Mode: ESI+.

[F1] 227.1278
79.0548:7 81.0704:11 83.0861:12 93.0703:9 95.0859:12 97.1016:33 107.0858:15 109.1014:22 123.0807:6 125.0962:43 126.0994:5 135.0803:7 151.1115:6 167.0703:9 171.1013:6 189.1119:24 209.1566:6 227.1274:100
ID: Ion formula C12H19O4+; adduct and structure open. May be an in-source fragment. tR 4.0 min.

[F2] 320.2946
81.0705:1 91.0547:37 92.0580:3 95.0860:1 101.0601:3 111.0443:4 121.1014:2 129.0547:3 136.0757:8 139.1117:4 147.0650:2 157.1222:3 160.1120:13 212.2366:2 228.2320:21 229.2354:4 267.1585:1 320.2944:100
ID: Ion formula C21H38NO+; adduct and structure open. tR 4.0 min.
Chance of each structure for C21H38NO [M]+: benzyl-(12-hydroxydodecyl)-dimethylazanium, C[N+](C)(CCCCCCCCCCCCO)Cc1ccccc1, p=0.22 | benzyl-(2-hydroxydodecyl)-dimethylazanium, CCCCCCCCCCC(O)C[N+](C)(C)Cc1ccccc1, p=0.09 | none of these, p=0.69

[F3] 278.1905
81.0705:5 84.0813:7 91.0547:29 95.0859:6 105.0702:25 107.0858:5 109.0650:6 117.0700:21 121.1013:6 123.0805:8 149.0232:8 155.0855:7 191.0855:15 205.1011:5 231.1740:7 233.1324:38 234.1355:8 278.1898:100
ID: Ion formula C20H24N+; adduct and structure open. tR 4.0 min.

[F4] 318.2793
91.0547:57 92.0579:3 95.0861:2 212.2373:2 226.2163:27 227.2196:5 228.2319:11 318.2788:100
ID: Ion C21H36NO+, likely [M]+ of C21H36NO; structure open. tR 4.0 min.
Chance of each structure for C21H36NO [M]+: CC(=O)CCCCCCCCCC[N+](C)(C)Cc1ccccc1 (in silico), p=0.20 | benzyl-dodecanoyl-dimethylazanium, CCCCCCCCCCCC(=O)[N+](C)(C)Cc1ccccc1, p=0.03 | none of these, p=0.77

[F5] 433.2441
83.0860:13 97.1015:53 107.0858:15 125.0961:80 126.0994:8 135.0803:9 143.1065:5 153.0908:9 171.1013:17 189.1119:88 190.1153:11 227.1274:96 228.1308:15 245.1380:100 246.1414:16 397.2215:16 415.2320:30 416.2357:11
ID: Tentative composition C21H37O9+. tR 4.0 min.

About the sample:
Source given for the study: environmental samples
Instrument: Q Exactive
Sample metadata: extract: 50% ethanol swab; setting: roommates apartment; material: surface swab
Data set: MS Human Habitat Group 4
Keywords: Room, floor, furniture, environment
